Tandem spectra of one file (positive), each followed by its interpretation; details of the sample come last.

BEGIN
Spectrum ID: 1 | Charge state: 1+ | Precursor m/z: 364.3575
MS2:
72.0828|3
95.0880|4
98.0604|12 C5H8NO+
140.1067|4 C8H14NO+
168.1380|5 C10H18NO+
256.2652|4
284.2955|31 C18H38NO+ loss of C6H8
285.2928|5
362.3416|7
364.3575|100 C24H46NO+ (precursor)
END
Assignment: The ion is C24H46NO+. Estimated probability 0.95. RT 10.1 min.

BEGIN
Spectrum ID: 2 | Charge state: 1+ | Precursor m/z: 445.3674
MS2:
95.0861|14 C7H11+
123.0802|25 C8H11O+
137.0602|26 C8H9O2+
139.0747|78 C8H11O2+
149.1317|25 C11H17+
151.0757|33 C9H11O2+
165.0914|46 C10H13O2+
179.0705|100 C10H11O3+
307.3031|19
417.3734|22 C28H49O2+ loss of CO
END
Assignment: The ion is C29H49O3+. Estimated probability 0.97. RT 10.2 min.
Candidates for C29H48O3 [M+H]+, with the chance of each: Cc1c(C)c2c(c(C)c1O)C(=O)CC(C)(CCCC(C)CCCC(C)CCCC(C)C)O2 (0.07) | Cc1c(C)c2c(c(C=O)c1O)CCC(C)(CCCC(C)CCCC(C)CCCC(C)C)O2 (0.06) | CCCCCCCCCCCCCCCCC1(C)CCc2c(C=O)c(O)c(C)c(C)c2O1 (0.04) | Cc1c(O)c(C=O)c(C)c2c1CCC(C)(CCCC(C)CCCC(C)CCCC(C)C)O2 (0.04) | other (0.79)

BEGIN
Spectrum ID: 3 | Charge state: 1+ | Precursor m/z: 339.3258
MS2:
83.0861|59 C6H11+
93.0699|49 C7H9+
95.0855|55 C7H11+
97.1015|49 C7H13+
107.0856|73 C8H11+
109.1008|60 C8H13+
121.1011|80 C9H13+
135.1167|100 C10H15+
149.1326|75 C11H17+
163.1478|53 C12H19+
END
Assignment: The ion is C22H43O2+. Estimated probability 1.00. RT 10.2 min.

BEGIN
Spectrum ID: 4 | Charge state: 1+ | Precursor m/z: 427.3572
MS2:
149.0959|11 C10H13O+
151.0749|7 C9H11O2+
163.1122|7 C11H15O+
165.0908|100 C10H13O2+
166.0953|13
167.0700|16
177.0905|16 C11H13O2+
191.1071|14 C12H15O2+
203.1056|10
205.1216|15 C13H17O2+
END
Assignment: The ion is C29H47O2+. Class: Prenol lipids. Possibly formed in the source. Estimated probability 0.94. RT 10.3 min.

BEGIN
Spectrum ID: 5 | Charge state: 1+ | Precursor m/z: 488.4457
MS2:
105.0698|35 C8H9+
120.0809|7 C8H10N+
122.0964|23 C8H12N+
148.0758|4 C9H10NO+
166.0862|4 C9H12NO2+
470.4359|100 C32H56NO+ loss of H2O
471.4386|40
472.4420|5
END
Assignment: C32H58NO2+; most likely C32H57NO2 as [M+H]+. No structure assigned. Class: Fatty Acyls. Estimated probability 0.99. RT 10.4 min.

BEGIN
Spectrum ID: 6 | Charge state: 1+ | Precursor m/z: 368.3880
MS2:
109.1026|3
144.1374|3
282.3150|10 C19H40N+ loss of C5H10O
284.2935|24 C18H38NO+ loss of C6H12
285.2956|3
311.2988|3
312.3252|70 C20H42NO+ loss of C4H8
313.3312|19
326.3430|4 C21H44NO+ loss of C3H6
368.3891|100 C24H50NO+ (precursor)
END
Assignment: C24H50NO+; most likely C24H49NO as [M+H]+. No structure assigned. Class: Fatty Acyls. Estimated probability 0.95. RT 10.4 min.

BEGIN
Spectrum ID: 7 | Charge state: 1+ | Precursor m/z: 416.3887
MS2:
105.0701|100 C8H9+
106.0736|8
122.0964|32 C8H12N+
150.0677|14
151.0750|80
152.0798|10
191.1068|14
312.3268|6 C20H42NO+
414.3486|12
416.3889|67 C28H50NO+ (precursor)
END
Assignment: C28H50NO+; most likely C28H49NO as [M+H]+. No structure assigned. Class: Fatty Acyls. Estimated probability 0.99. RT 10.5 min.
Candidates for C28H49NO [M+H]+, with the chance of each: CCCCCCCCCCCCCCCCCCCC(=O)NCCc1ccccc1 (in silico) (0.16) | other (0.84)

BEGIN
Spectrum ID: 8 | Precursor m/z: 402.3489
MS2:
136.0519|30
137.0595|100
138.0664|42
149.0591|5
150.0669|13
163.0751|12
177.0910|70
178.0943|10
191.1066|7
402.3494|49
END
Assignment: No confident match or formula. RT 10.6 min.

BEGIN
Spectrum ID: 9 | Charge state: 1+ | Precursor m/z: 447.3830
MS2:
135.0798|27 C9H11O+
139.0751|25 C8H11O2+
149.0958|7 C10H13O+
165.0907|100 C10H13O2+
166.0939|12
177.0907|10 C11H13O2+
205.1216|8 C13H17O2+
429.3730|27 C29H49O2+ loss of H2O
430.3763|9
447.3821|9 C29H51O3+ (precursor)
END
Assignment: The ion is C29H51O3+. Class: Prenol lipids. Estimated probability 1.00. RT 10.7 min.

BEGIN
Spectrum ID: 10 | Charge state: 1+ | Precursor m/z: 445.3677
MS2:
95.0855|14 C7H11+
135.0804|20 C9H11O+
137.0592|16 C8H9O2+
139.0754|97 C8H11O2+
151.0760|14 C9H11O2+
165.0543|23 C9H9O3+
165.0918|100 C10H13O2+
307.3010|16 C21H39O+
417.3721|20 C28H49O2+ loss of CO
429.3705|17
END
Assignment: The ion is C29H49O3+. Estimated probability 0.98. RT 10.7 min.
Candidates for C29H48O3 [M+H]+, with the chance of each: Cc1c(C)c2c(c(C=O)c1O)CCC(C)(CCCC(C)CCCC(C)CCCC(C)C)O2 (0.08) | CC(=CCC1=C(C)C(=O)C2(C)OC2(C)C1=O)CCCC(C)CCCC(C)CCCC(C)C (0.04) | other (0.88)

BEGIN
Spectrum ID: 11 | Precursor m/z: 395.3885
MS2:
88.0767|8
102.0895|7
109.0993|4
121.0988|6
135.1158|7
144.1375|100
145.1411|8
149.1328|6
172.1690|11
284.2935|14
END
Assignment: Unassigned. RT 10.9 min.

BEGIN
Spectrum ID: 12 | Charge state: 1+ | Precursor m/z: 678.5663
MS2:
151.1120|28 C10H15O+
277.2170|100 C18H29O2+
278.2196|21
313.2745|25 C19H37O3+
335.2571|15 C21H35O3+
339.2869|60
351.2529|38 C21H35O4+
615.4991|49 C39H67O5+ loss of C2H9NO
616.4973|26
675.5170|21
END
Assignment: The ion is C41H76NO6+. Estimated probability 0.91. RT 10.9 min.

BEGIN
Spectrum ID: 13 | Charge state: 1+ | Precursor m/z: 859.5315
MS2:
283.0184|100 C6H13NaO9P+
284.0220|7
577.5197|19 C37H69O4+
578.5227|11
599.5041|4
603.5364|5 C39H71O4+
859.5323|28 C43H81NaO13P+ (precursor)
END
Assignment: C43H81NaO13P+; most likely C43H81O13P as [M+Na]+. No structure assigned. Class: Glycerophospholipids. Estimated probability 0.97. RT 11.0 min.

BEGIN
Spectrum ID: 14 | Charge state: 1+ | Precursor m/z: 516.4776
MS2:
105.0700|33 C8H9+
106.0736|3
122.0964|26 C8H12N+
148.0748|4 C9H10NO+
165.0907|3
498.4664|100 C34H60NO+ loss of H2O
499.4695|44
500.4735|7
END
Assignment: C34H62NO2+; most likely C34H61NO2 as [M+H]+. No structure assigned. Estimated probability 0.98. RT 11.0 min.

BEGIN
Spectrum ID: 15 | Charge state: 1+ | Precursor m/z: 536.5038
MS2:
250.2516|9
256.2635|4
262.2523|100 C18H32N+
263.2556|22
280.2626|20 C18H34NO+
281.2663|4
518.4935|3
END
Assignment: C34H66NO3+; most likely C34H65NO3 as [M+H]+. No structure assigned. Class: Sphingolipids. Estimated probability 0.96. RT 11.0 min.

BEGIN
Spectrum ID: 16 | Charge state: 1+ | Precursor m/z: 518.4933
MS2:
105.0692|11 C8H9+
122.0947|6
250.2518|12 C17H32N+
262.2531|100 C18H32N+
263.2563|18
280.2626|26 C18H34NO+
281.2678|5
498.4644|18
499.4711|9
500.4777|4
END
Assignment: C34H64NO2+; most likely C34H65NO3 as [M+H-H2O]+. No structure assigned. Estimated probability 0.96. RT 11.0 min.

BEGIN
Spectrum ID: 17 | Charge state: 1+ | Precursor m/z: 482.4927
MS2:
88.1129|4
170.1544|3
464.4823|100 C31H62NO+ loss of H2O
465.4866|36
466.4884|4
480.5513|33
END
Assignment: The ion is C31H64NO2+. Estimated probability 0.95. RT 11.2 min.

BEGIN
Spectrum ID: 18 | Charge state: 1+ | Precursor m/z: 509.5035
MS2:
144.0803|15
226.2130|22
253.2612|13
254.2472|100 C16H32NO+
255.2487|18
271.2735|20 C16H35N2O+
282.2789|97 C18H36NO+
283.2818|21
299.3037|18
310.3116|25 C20H40NO+
END
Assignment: C32H65N2O2+; most likely C32H64N2O2 as [M+H]+. No structure assigned. Class: Fatty Acyls. Estimated probability 0.94. RT 11.2 min.
Candidates for C32H64N2O2 [M+H]+, with the chance of each: N-[2-(tetradecanoylamino)ethyl]hexadecanamide, CCCCCCCCCCCCCCCC(=O)NCCNC(=O)CCCCCCCCCCCCC (0.50) | other (0.50)

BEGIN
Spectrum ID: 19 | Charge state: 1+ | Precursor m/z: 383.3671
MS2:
95.0864|21 C7H11+
105.0712|24
107.0858|20 C8H11+
109.1018|43 C8H13+
133.1010|20 C10H13+
135.1176|33 C10H15+
147.1170|100 C11H15+
161.1327|76 C12H17+
175.1476|26 C13H19+
383.3665|41 C28H47+ (precursor)
END
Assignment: The ion is C28H47+. Estimated probability 1.00. RT 11.3 min.
Candidates, with the chance of each: Campesterol, CC(C)C(C)CCC(C)C1CCC2C3CC=C4CC(O)CCC4(C)C3CCC12C as [M+H-H2O]+ (0.26) | 6alpha-hydroxycampestanol, CC(C)C(C)CCC(C)C1CCC2C3CC(O)C4CC(O)CCC4(C)C3CCC12C as [M+H-2H2O]+ (0.04) | other (0.70)

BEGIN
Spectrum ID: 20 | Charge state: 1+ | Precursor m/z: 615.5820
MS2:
72.0817|6 C4H10N+
334.3098|68 C22H40NO+
335.3126|14
336.3255|79 C22H42NO+
337.3289|19
351.3373|97 C22H43N2O+
352.3406|26
353.3525|100 C22H45N2O+
354.3560|27
615.5828|42 C40H75N2O2+ (precursor)
END
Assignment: C40H75N2O2+; most likely C40H74N2O2 as [M+H]+. No structure assigned. Estimated probability 0.96. RT 11.3 min.
Candidates for C40H74N2O2 [M+H]+, with the chance of each: CCCCCC=CCC=CCCCCCCCC(=O)NCCCCNC(=O)CCCCCCCC=CCCCCCCCC (in silico) (0.18) | CCCCCC=CCC=CCCCCCCCC(=O)NCC(C)CNC(=O)CCCCCCCC=CCCCCCCCC (in silico) (0.05) | other (0.77)

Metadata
Source given for the study: food metagenome
Acquired on: maXis
Sample: material: peanut; method: dilution 5x
Study: GFOP - subsets - Qemistree
